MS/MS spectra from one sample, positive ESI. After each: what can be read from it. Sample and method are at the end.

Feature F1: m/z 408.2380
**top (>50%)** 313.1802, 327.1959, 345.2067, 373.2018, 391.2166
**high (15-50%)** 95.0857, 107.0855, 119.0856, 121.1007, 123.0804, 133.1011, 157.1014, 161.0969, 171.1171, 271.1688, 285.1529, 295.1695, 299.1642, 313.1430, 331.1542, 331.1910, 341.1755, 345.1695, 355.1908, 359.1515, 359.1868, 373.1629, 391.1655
Ion C22H34NO6+, likely [M+NH4]+ of C22H30O6; structure open. Retention time: 531 s.
Peaks:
- 95.0857 C7H11+
- 107.0855 C8H11+
- 119.0856 C9H11+
- 121.1007 C9H13+
- 123.0804 C8H11O+
- 133.1011 C10H13+
- 157.1014 C12H13+
- 161.0969 C11H13O+
- 171.1171 C13H15+
- 271.1688 C18H23O2+
- 295.1695 C20H23O2+
- 299.1642 C19H23O3+
- 313.1430 C19H21O4+ (loss of C3H13NO2)
- 313.1802 C20H25O3+ (loss of C2H9NO3)
- 327.1959 C21H27O3+ (loss of CH7NO3)
- 331.1542 C19H23O5+ (loss of C3H11NO)
- 331.1910 C20H27O4+ (loss of C2H7NO2)
- 341.1755 C21H25O4+ (loss of CH9NO2)
- 345.1695 C20H25O5+ (loss of C2H9NO)
- 345.2067 C21H29O4+ (loss of CH5NO2)
- 355.1908 C22H27O4+ (loss of 2 H2O + NH3)
- 373.2018 C22H29O5+ (loss of H2O + NH3)

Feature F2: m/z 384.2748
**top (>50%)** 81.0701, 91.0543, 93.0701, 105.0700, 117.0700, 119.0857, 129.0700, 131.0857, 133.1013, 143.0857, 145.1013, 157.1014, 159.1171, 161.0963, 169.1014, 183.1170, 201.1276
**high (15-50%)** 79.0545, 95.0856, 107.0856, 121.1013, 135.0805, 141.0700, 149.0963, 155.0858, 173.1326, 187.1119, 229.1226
The ion is C21H38NO5+. Retention time: 531 s.
Peaks:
- 79.0545 C6H7+
- 81.0701 C6H9+
- 91.0543 C7H7+
- 93.0701 C7H9+
- 95.0856 C7H11+
- 105.0700 C8H9+
- 107.0856 C8H11+
- 117.0700 C9H9+
- 119.0857 C9H11+
- 121.1013 C9H13+
- 129.0700 C10H9+
- 131.0857 C10H11+
- 133.1013 C10H13+
- 135.0805 C9H11O+
- 141.0700 C11H9+
- 143.0857 C11H11+
- 145.1013 C11H13+
- 149.0963 C10H13O+
- 155.0858 C12H11+
- 157.1014 C12H13+
- 159.1171 C12H15+
- 161.0963 C11H13O+
- 169.1014 C13H13+
- 173.1326 C13H17+
- 183.1170 C14H15+
- 187.1119 C13H15O+
- 201.1276 C14H17O+

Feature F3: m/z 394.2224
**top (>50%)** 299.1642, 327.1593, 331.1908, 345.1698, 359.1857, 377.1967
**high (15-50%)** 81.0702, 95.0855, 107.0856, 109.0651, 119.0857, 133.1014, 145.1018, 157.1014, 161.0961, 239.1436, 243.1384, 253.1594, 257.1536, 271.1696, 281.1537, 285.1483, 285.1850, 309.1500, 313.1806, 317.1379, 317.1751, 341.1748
Ion C21H32NO6+, likely [M+NH4]+ of C21H28O6; structure open. Retention time: 533 s.
Peaks:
- 81.0702 C6H9+
- 95.0855 C7H11+
- 107.0856 C8H11+
- 109.0651 C7H9O+
- 119.0857 C9H11+
- 133.1014 C10H13+
- 145.1018 C11H13+
- 157.1014 C12H13+
- 161.0961 C11H13O+
- 243.1384 C16H19O2+
- 253.1594 C18H21O+
- 257.1536 C17H21O2+
- 271.1696 C18H23O2+
- 281.1537 C19H21O2+
- 285.1483 C18H21O3+
- 285.1850 C19H25O2+
- 299.1642 C19H23O3+ (loss of C2H9NO3)
- 313.1806 C20H25O3+ (loss of CH7NO3)
- 317.1379 C18H21O5+ (loss of C3H11NO)
- 317.1751 C19H25O4+ (loss of C2H7NO2)
- 327.1593 C20H23O4+ (loss of CH9NO2)
- 331.1908 C20H27O4+ (loss of CH5NO2)
- 341.1748 C21H25O4+ (loss of 2 H2O + NH3)
- 345.1698 C20H25O5+ (loss of CH7NO)
- 359.1857 C21H27O5+ (loss of H2O + NH3)
- 377.1967 C21H29O6+ (loss of NH3)

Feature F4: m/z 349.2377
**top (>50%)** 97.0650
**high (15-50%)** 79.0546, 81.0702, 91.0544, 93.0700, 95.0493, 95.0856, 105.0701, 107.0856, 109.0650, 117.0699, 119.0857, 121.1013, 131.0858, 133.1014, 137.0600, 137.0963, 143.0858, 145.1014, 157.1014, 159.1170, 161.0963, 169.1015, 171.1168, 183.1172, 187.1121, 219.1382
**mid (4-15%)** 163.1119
Level 3: related to the [M+H]+ ion of Corticosterone, CC12CCC(=O)C=C1CCC1C2C(O)CC2(C)C(C(=O)CO)CCC12, with +H2 (+2.0157 Da). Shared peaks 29, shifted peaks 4. Likely C21H32O4, observed as [M+H]+. The scaffold is a hypothesis. Retention time: 536 s.
Peaks:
- 79.0546 C6H7+
- 81.0702 C6H9+
- 91.0544 C7H7+
- 93.0700 C7H9+
- 95.0856 C7H11+
- 97.0650 C6H9O+
- 105.0701 C8H9+
- 107.0856 C8H11+
- 109.0650 C7H9O+
- 117.0699 C9H9+
- 119.0857 C9H11+
- 121.1013 C9H13+
- 131.0858 C10H11+
- 133.1014 C10H13+
- 137.0963 C9H13O+
- 143.0858 C11H11+
- 145.1014 C11H13+
- 157.1014 C12H13+
- 159.1170 C12H15+
- 161.0963 C11H13O+
- 163.1119 C11H15O+
- 169.1015 C13H13+
- 171.1168 C13H15+
- 183.1172 C14H15+
- 187.1121 C13H15O+

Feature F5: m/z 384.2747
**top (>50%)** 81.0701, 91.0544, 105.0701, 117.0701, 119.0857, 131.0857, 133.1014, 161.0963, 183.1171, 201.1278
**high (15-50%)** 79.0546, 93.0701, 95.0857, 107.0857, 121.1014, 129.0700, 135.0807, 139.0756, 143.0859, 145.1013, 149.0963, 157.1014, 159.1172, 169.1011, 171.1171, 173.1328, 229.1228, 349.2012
The ion is C21H38NO5+. Retention time: 537 s.
Peaks:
- 79.0546 C6H7+
- 81.0701 C6H9+
- 91.0544 C7H7+
- 93.0701 C7H9+
- 95.0857 C7H11+
- 105.0701 C8H9+
- 107.0857 C8H11+
- 117.0701 C9H9+
- 119.0857 C9H11+
- 121.1014 C9H13+
- 129.0700 C10H9+
- 131.0857 C10H11+
- 133.1014 C10H13+
- 135.0807 C9H11O+
- 139.0756 C8H11O2+
- 143.0859 C11H11+
- 145.1013 C11H13+
- 149.0963 C10H13O+
- 157.1014 C12H13+
- 159.1172 C12H15+
- 161.0963 C11H13O+
- 169.1011 C13H13+
- 171.1171 C13H15+
- 173.1328 C13H17+
- 183.1171 C14H15+
- 201.1278 C14H17O+

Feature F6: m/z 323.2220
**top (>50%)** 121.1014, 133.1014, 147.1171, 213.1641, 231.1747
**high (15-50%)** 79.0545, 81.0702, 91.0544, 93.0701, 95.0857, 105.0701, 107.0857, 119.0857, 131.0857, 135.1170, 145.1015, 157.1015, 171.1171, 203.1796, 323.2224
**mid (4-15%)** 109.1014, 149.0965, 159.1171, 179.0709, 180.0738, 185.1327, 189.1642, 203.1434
The ion is C19H31O4+. Retention time: 538 s.
Peaks:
- 79.0545 C6H7+
- 81.0702 C6H9+
- 91.0544 C7H7+
- 93.0701 C7H9+
- 95.0857 C7H11+
- 105.0701 C8H9+
- 107.0857 C8H11+
- 109.1014 C8H13+
- 119.0857 C9H11+
- 121.1014 C9H13+
- 131.0857 C10H11+
- 133.1014 C10H13+
- 135.1170 C10H15+
- 145.1015 C11H13+
- 147.1171 C11H15+
- 149.0965 C10H13O+
- 157.1015 C12H13+
- 159.1171 C12H15+
- 171.1171 C13H15+
- 179.0709 C10H11O3+
- 189.1642 C14H21+
- 203.1434 C14H19O+
- 203.1796 C15H23+
- 213.1641 C16H21+
- 231.1747 C16H23O+ (loss of C3H8O3)
- 323.2224 C19H31O4+ (precursor)

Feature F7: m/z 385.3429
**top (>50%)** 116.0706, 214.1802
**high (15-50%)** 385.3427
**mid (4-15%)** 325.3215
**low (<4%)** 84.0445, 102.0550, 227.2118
Ion C22H45N2O3+, likely [M+H]+ of C22H44N2O3; structure open. Class: Organonitrogen compounds. Retention time: 539 s.
Peaks:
- 116.0706 C5H10NO2+
- 214.1802 C12H24NO2+
- 325.3215 C20H41N2O+ (loss of C2H4O2)
- 385.3427 C22H45N2O3+ (precursor)

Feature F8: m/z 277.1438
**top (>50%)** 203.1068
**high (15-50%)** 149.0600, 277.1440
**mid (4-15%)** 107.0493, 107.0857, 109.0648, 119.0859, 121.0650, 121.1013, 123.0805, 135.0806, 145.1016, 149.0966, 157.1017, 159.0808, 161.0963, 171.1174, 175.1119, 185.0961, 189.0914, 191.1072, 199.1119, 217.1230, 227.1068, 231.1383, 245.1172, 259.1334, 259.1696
The ion is C16H21O4+. Retention time: 541 s.
Peaks:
- 107.0493 C7H7O+
- 107.0857 C8H11+
- 109.0648 C7H9O+
- 119.0859 C9H11+
- 121.0650 C8H9O+
- 121.1013 C9H13+
- 123.0805 C8H11O+
- 135.0806 C9H11O+
- 145.1016 C11H13+
- 149.0600 C9H9O2+
- 149.0966 C10H13O+
- 157.1017 C12H13+
- 159.0808 C11H11O+
- 161.0963 C11H13O+
- 171.1174 C13H15+
- 175.1119 C12H15O+
- 185.0961 C13H13O+ (loss of C3H8O3)
- 189.0914 C12H13O2+ (loss of C4H8O2)
- 191.1072 C12H15O2+ (loss of C4H6O2)
- 199.1119 C14H15O+ (loss of C2H6O3)
- 203.1068 C13H15O2+ (loss of C3H6O2)
- 217.1230 C14H17O2+ (loss of C2H4O2)
- 227.1068 C15H15O2+ (loss of CH6O2)
- 231.1383 C15H19O2+ (loss of CH2O2)
- 245.1172 C15H17O3+ (loss of CH4O)
- 259.1334 C16H19O3+ (loss of H2O)
- 277.1440 C16H21O4+ (precursor)

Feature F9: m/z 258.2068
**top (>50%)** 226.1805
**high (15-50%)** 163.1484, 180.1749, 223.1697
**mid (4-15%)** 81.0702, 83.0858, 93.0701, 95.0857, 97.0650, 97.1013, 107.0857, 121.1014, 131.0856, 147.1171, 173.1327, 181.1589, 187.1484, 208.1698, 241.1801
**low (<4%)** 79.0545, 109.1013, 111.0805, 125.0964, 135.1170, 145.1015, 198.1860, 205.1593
The ion is C14H28NO3+. Class: Fatty Acyls. Retention time: 542 s.
Peaks:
- 81.0702 C6H9+
- 83.0858 C6H11+
- 93.0701 C7H9+
- 95.0857 C7H11+
- 97.0650 C6H9O+
- 97.1013 C7H13+
- 107.0857 C8H11+
- 121.1014 C9H13+
- 131.0856 C10H11+
- 147.1171 C11H15+
- 163.1484 C12H19+ (loss of C2H9NO3)
- 173.1327 C13H17+ (loss of CH11NO3)
- 180.1749 C12H22N+ (loss of C2H6O3)
- 181.1589 C12H21O+ (loss of C2H7NO2)
- 187.1484 C14H19+ (loss of H9NO3)
- 208.1698 C13H22NO+ (loss of CH6O2)
- 223.1697 C14H23O2+ (loss of H2O + NH3)
- 226.1805 C13H24NO2+ (loss of CH4O)
- 241.1801 C14H25O3+ (loss of NH3)

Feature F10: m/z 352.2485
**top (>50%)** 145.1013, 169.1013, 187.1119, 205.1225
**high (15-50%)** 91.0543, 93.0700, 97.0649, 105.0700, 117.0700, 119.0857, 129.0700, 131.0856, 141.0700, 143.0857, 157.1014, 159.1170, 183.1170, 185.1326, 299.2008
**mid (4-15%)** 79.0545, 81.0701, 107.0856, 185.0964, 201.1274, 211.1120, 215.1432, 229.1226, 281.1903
Ion C20H34NO4+, likely [M+NH4]+ of C20H30O4; structure open. Retention time: 549 s.
Peaks:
- 79.0545 C6H7+
- 81.0701 C6H9+
- 91.0543 C7H7+
- 93.0700 C7H9+
- 97.0649 C6H9O+
- 105.0700 C8H9+
- 107.0856 C8H11+
- 117.0700 C9H9+
- 119.0857 C9H11+
- 129.0700 C10H9+
- 131.0856 C10H11+
- 141.0700 C11H9+
- 143.0857 C11H11+
- 145.1013 C11H13+
- 157.1014 C12H13+
- 159.1170 C12H15+
- 169.1013 C13H13+
- 183.1170 C14H15+
- 185.0964 C13H13O+
- 185.1326 C14H17+
- 187.1119 C13H15O+
- 205.1225 C13H17O2+
- 281.1903 C20H25O+ (loss of H9NO3)
- 299.2008 C20H27O2+ (loss of 2 H2O + NH3)

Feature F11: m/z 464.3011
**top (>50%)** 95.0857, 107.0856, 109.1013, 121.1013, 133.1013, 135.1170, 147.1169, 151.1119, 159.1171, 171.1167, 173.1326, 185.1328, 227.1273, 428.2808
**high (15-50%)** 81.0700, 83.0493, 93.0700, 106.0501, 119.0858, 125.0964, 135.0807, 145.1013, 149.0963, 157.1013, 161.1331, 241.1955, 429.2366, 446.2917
The ion is C26H42NO6+. Retention time: 555 s.
Peaks:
- 81.0700 C6H9+
- 83.0493 C5H7O+
- 93.0700 C7H9+
- 95.0857 C7H11+
- 106.0501 C3H8NO3+
- 107.0856 C8H11+
- 109.1013 C8H13+
- 119.0858 C9H11+
- 121.1013 C9H13+
- 125.0964 C8H13O+
- 133.1013 C10H13+
- 135.0807 C9H11O+
- 135.1170 C10H15+
- 145.1013 C11H13+
- 147.1169 C11H15+
- 149.0963 C10H13O+
- 151.1119 C10H15O+
- 157.1013 C12H13+
- 159.1171 C12H15+
- 161.1331 C12H17+
- 171.1167 C13H15+
- 173.1326 C13H17+
- 185.1328 C14H17+
- 227.1273 C12H19O4+
- 241.1955 C18H25+
- 428.2808 C26H38NO4+ (loss of 2 H2O)
- 446.2917 C26H40NO5+ (loss of H2O)

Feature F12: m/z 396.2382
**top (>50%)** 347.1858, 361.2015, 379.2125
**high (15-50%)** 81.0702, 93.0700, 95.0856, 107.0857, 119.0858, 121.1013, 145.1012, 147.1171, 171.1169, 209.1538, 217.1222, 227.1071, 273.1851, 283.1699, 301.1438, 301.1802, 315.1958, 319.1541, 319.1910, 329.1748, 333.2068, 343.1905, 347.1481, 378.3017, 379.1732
Ion C21H34NO6+, likely [M+NH4]+ of C21H30O6; structure open. Retention time: 555 s.
Peaks:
- 81.0702 C6H9+
- 93.0700 C7H9+
- 95.0856 C7H11+
- 107.0857 C8H11+
- 119.0858 C9H11+
- 121.1013 C9H13+
- 145.1012 C11H13+
- 147.1171 C11H15+
- 171.1169 C13H15+
- 209.1538 C13H21O2+
- 217.1222 C14H17O2+
- 273.1851 C18H25O2+
- 283.1699 C19H23O2+
- 301.1438 C18H21O4+ (loss of C3H13NO2)
- 301.1802 C19H25O3+ (loss of C2H9NO3)
- 315.1958 C20H27O3+ (loss of CH7NO3)
- 319.1541 C18H23O5+ (loss of C3H11NO)
- 319.1910 C19H27O4+ (loss of C2H7NO2)
- 329.1748 C20H25O4+ (loss of CH9NO2)
- 333.2068 C20H29O4+ (loss of CH5NO2)
- 343.1905 C21H27O4+ (loss of 2 H2O + NH3)
- 347.1858 C20H27O5+ (loss of CH7NO)
- 361.2015 C21H29O5+ (loss of H2O + NH3)
- 379.2125 C21H31O6+ (loss of NH3)

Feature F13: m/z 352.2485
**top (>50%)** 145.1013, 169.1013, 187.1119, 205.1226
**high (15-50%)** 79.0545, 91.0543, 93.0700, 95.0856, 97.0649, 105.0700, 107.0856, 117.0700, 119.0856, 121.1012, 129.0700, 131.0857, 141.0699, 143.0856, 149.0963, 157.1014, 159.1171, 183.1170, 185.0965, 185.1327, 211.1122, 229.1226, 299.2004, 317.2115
Ion C20H34NO4+, likely [M+NH4]+ of C20H30O4; structure open. Retention time: 556 s.
Peaks:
- 79.0545 C6H7+
- 91.0543 C7H7+
- 93.0700 C7H9+
- 95.0856 C7H11+
- 97.0649 C6H9O+
- 105.0700 C8H9+
- 107.0856 C8H11+
- 117.0700 C9H9+
- 119.0856 C9H11+
- 121.1012 C9H13+
- 129.0700 C10H9+
- 131.0857 C10H11+
- 141.0699 C11H9+
- 143.0856 C11H11+
- 145.1013 C11H13+
- 149.0963 C10H13O+
- 157.1014 C12H13+
- 159.1171 C12H15+
- 169.1013 C13H13+
- 183.1170 C14H15+
- 185.0965 C13H13O+
- 185.1327 C14H17+
- 187.1119 C13H15O+
- 205.1226 C13H17O2+
- 299.2004 C20H27O2+ (loss of 2 H2O + NH3)
- 317.2115 C20H29O3+ (loss of H2O + NH3)

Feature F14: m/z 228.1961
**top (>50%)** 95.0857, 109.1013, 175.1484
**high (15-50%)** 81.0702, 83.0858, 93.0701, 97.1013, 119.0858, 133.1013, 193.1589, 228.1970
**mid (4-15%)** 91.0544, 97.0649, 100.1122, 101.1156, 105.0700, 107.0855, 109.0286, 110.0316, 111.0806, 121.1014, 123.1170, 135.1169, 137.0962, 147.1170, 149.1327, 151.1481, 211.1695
The ion is C13H26NO2+. Retention time: 557 s.
Peaks:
- 81.0702 C6H9+
- 83.0858 C6H11+
- 91.0544 C7H7+
- 93.0701 C7H9+
- 95.0857 C7H11+
- 97.0649 C6H9O+
- 97.1013 C7H13+
- 100.1122 C6H14N+
- 105.0700 C8H9+
- 107.0855 C8H11+
- 109.1013 C8H13+
- 111.0806 C7H11O+
- 119.0858 C9H11+
- 121.1014 C9H13+
- 123.1170 C9H15+
- 133.1013 C10H13+ (loss of C3H13NO2)
- 135.1169 C10H15+ (loss of C3H11NO2)
- 147.1170 C11H15+ (loss of C2H11NO2)
- 149.1327 C11H17+ (loss of C2H9NO2)
- 151.1481 C11H19+ (loss of C2H7NO2)
- 175.1484 C13H19+ (loss of 2 H2O + NH3)
- 193.1589 C13H21O+ (loss of H2O + NH3)
- 211.1695 C13H23O2+ (loss of NH3)
- 228.1970 C13H26NO2+ (precursor)

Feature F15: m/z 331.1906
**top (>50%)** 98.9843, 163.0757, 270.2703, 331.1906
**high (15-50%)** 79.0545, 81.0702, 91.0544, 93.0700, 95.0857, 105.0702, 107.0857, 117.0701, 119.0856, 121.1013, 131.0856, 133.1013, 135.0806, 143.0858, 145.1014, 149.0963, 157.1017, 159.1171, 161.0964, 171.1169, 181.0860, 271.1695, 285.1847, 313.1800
The ion is C20H27O4+. Retention time: 557 s.
Peaks:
- 79.0545 C6H7+
- 81.0702 C6H9+
- 91.0544 C7H7+
- 93.0700 C7H9+
- 95.0857 C7H11+
- 105.0702 C8H9+
- 107.0857 C8H11+
- 117.0701 C9H9+
- 119.0856 C9H11+
- 121.1013 C9H13+
- 131.0856 C10H11+
- 133.1013 C10H13+
- 135.0806 C9H11O+
- 143.0858 C11H11+
- 145.1014 C11H13+
- 149.0963 C10H13O+
- 157.1017 C12H13+
- 159.1171 C12H15+
- 161.0964 C11H13O+
- 163.0757 C10H11O2+
- 171.1169 C13H15+
- 181.0860 C10H13O3+
- 271.1695 C18H23O2+ (loss of C2H4O2)
- 285.1847 C19H25O2+ (loss of CH2O2)
- 313.1800 C20H25O3+ (loss of H2O)
- 331.1906 C20H27O4+ (precursor)

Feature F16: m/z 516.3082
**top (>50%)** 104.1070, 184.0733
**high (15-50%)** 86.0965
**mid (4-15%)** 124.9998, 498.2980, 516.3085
[M+H]+ of LPC 18:4, C26H46NO7P (rule-based lipid annotation). Retention time: 558 s.
Peaks:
- 86.0965 C5H12N+
- 104.1070 C5H14NO+
- 124.9998 C2H6O4P+
- 184.0733 C5H15NO4P+
- 498.2980 C26H45NO6P+ (loss of H2O)
- 516.3085 C26H47NO7P+ (precursor)

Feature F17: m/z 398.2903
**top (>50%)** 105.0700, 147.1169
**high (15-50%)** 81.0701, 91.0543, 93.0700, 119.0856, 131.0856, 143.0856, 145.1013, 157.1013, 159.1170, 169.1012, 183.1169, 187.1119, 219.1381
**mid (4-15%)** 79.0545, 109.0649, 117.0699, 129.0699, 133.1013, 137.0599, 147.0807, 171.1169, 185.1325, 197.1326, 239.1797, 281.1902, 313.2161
Ion C22H40NO5+, likely [M+NH4]+ of C22H36O5; structure open. Retention time: 560 s.
Peaks:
- 79.0545 C6H7+
- 81.0701 C6H9+
- 91.0543 C7H7+
- 93.0700 C7H9+
- 105.0700 C8H9+
- 109.0649 C7H9O+
- 117.0699 C9H9+
- 119.0856 C9H11+
- 129.0699 C10H9+
- 131.0856 C10H11+
- 133.1013 C10H13+
- 137.0599 C8H9O2+
- 143.0856 C11H11+
- 145.1013 C11H13+
- 147.0807 C10H11O+
- 147.1169 C11H15+
- 157.1013 C12H13+
- 159.1170 C12H15+
- 169.1012 C13H13+
- 171.1169 C13H15+
- 183.1169 C14H15+
- 185.1325 C14H17+
- 187.1119 C13H15O+
- 197.1326 C15H17+
- 281.1902 C20H25O+
- 313.2161 C21H29O2+ (loss of CH11NO3)

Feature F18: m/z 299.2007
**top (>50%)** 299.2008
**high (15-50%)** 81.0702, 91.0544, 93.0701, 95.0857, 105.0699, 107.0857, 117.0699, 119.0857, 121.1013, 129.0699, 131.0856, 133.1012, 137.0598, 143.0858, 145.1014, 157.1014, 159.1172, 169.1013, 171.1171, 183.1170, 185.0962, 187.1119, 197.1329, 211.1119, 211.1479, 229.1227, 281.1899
The ion is C20H27O2+. Retention time: 562 s.
Peaks:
- 81.0702 C6H9+
- 91.0544 C7H7+
- 93.0701 C7H9+
- 95.0857 C7H11+
- 105.0699 C8H9+
- 107.0857 C8H11+
- 117.0699 C9H9+
- 119.0857 C9H11+
- 121.1013 C9H13+
- 129.0699 C10H9+
- 131.0856 C10H11+
- 133.1012 C10H13+
- 137.0598 C8H9O2+
- 143.0858 C11H11+
- 145.1014 C11H13+
- 157.1014 C12H13+
- 159.1172 C12H15+
- 169.1013 C13H13+
- 171.1171 C13H15+
- 183.1170 C14H15+
- 185.0962 C13H13O+
- 187.1119 C13H15O+
- 197.1329 C15H17+
- 211.1119 C15H15O+ (loss of C5H12O)
- 211.1479 C16H19+ (loss of C4H8O2)
- 229.1227 C15H17O2+ (loss of C5H10)
- 281.1899 C20H25O+ (loss of H2O)
- 299.2008 C20H27O2+ (precursor)

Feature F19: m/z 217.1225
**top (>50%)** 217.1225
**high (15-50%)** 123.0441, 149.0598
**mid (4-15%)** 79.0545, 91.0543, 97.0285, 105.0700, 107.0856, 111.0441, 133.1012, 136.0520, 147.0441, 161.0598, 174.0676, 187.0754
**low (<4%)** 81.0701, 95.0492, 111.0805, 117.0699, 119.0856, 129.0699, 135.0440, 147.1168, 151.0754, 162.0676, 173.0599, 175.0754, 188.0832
The ion is C14H17O2+. Retention time: 564 s.
Peaks:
- 79.0545 C6H7+
- 81.0701 C6H9+
- 91.0543 C7H7+
- 95.0492 C6H7O+
- 97.0285 C5H5O2+
- 105.0700 C8H9+
- 107.0856 C8H11+
- 111.0441 C6H7O2+
- 111.0805 C7H11O+
- 117.0699 C9H9+
- 119.0856 C9H11+ (loss of C5H6O2)
- 123.0441 C7H7O2+ (loss of C7H10)
- 129.0699 C10H9+ (loss of C4H8O2)
- 133.1012 C10H13+ (loss of C4H4O2)
- 135.0440 C8H7O2+ (loss of C6H10)
- 136.0520 C8H8O2+•
- 147.0441 C9H7O2+ (loss of C5H10)
- 147.1168 C11H15+ (loss of C3H2O2)
- 149.0598 C9H9O2+ (loss of C5H8)
- 151.0754 C9H11O2+ (loss of C5H6)
- 161.0598 C10H9O2+ (loss of C4H8)
- 173.0599 C11H9O2+ (loss of C3H8)
- 174.0676 C11H10O2+•
- 175.0754 C11H11O2+ (loss of C3H6)
- 187.0754 C12H11O2+ (loss of C2H6)
- 217.1225 C14H17O2+ (precursor)

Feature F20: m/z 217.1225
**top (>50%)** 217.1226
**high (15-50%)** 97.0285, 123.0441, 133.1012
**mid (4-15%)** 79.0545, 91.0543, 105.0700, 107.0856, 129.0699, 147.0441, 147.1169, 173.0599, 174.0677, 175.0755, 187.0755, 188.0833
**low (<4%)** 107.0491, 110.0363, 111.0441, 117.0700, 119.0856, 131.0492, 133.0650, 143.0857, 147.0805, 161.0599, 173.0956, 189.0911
The ion is C14H17O2+. Retention time: 570 s.
Peaks:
- 79.0545 C6H7+
- 91.0543 C7H7+
- 97.0285 C5H5O2+
- 105.0700 C8H9+
- 107.0856 C8H11+
- 111.0441 C6H7O2+
- 117.0700 C9H9+
- 119.0856 C9H11+ (loss of C5H6O2)
- 123.0441 C7H7O2+ (loss of C7H10)
- 129.0699 C10H9+ (loss of C4H8O2)
- 131.0492 C9H7O+ (loss of C5H10O)
- 133.1012 C10H13+ (loss of C4H4O2)
- 147.0441 C9H7O2+ (loss of C5H10)
- 147.1169 C11H15+ (loss of C3H2O2)
- 161.0599 C10H9O2+ (loss of C4H8)
- 173.0599 C11H9O2+ (loss of C3H8)
- 174.0677 C11H10O2+•
- 175.0755 C11H11O2+ (loss of C3H6)
- 187.0755 C12H11O2+ (loss of C2H6)
- 188.0833 C12H12O2+•
- 189.0911 C12H13O2+ (loss of C2H4)
- 217.1226 C14H17O2+ (precursor)

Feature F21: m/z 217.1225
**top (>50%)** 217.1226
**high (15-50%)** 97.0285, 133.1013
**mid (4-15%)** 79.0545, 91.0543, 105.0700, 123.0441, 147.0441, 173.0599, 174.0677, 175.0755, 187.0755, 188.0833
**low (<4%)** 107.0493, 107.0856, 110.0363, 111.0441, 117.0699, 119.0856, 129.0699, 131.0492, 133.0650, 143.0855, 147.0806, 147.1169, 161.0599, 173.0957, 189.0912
The ion is C14H17O2+. Retention time: 576 s.
Peaks:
- 79.0545 C6H7+
- 91.0543 C7H7+
- 97.0285 C5H5O2+
- 105.0700 C8H9+
- 107.0856 C8H11+
- 111.0441 C6H7O2+
- 117.0699 C9H9+
- 119.0856 C9H11+ (loss of C5H6O2)
- 123.0441 C7H7O2+ (loss of C7H10)
- 129.0699 C10H9+ (loss of C4H8O2)
- 131.0492 C9H7O+ (loss of C5H10O)
- 133.1013 C10H13+ (loss of C4H4O2)
- 147.0441 C9H7O2+ (loss of C5H10)
- 147.1169 C11H15+ (loss of C3H2O2)
- 161.0599 C10H9O2+ (loss of C4H8)
- 173.0599 C11H9O2+ (loss of C3H8)
- 174.0677 C11H10O2+•
- 175.0755 C11H11O2+ (loss of C3H6)
- 187.0755 C12H11O2+ (loss of C2H6)
- 188.0833 C12H12O2+•
- 189.0912 C12H13O2+ (loss of C2H4)
- 217.1226 C14H17O2+ (precursor)

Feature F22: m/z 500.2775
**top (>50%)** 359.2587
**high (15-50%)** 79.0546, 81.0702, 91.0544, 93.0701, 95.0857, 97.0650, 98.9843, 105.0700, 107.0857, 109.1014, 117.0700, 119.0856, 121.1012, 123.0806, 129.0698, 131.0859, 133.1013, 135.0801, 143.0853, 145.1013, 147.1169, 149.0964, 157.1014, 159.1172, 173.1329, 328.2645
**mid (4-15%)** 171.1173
Level 3: LPE 20:5 | C25H42NO7P | [M+H]+. Retention time: 576 s.
Peaks:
- 79.0546 C6H7+
- 81.0702 C6H9+
- 91.0544 C7H7+
- 93.0701 C7H9+
- 95.0857 C7H11+
- 97.0650 C6H9O+
- 98.9843 H4O4P+
- 105.0700 C8H9+
- 107.0857 C8H11+
- 109.1014 C8H13+
- 117.0700 C9H9+
- 119.0856 C9H11+
- 121.1012 C9H13+
- 123.0806 C8H11O+
- 129.0698 C10H9+
- 131.0859 C10H11+
- 133.1013 C10H13+
- 135.0801 C9H11O+
- 143.0853 C11H11+
- 145.1013 C11H13+
- 147.1169 C11H15+
- 149.0964 C10H13O+
- 157.1014 C12H13+
- 159.1172 C12H15+
- 171.1173 C13H15+
- 173.1329 C13H17+
- 328.2645 C22H34NO+
- 359.2587 C23H35O3+

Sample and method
Source given for the study: Ocean Environmental Samples
Mass spectrometer: Q Exactive
Method: Q Exactive
Project: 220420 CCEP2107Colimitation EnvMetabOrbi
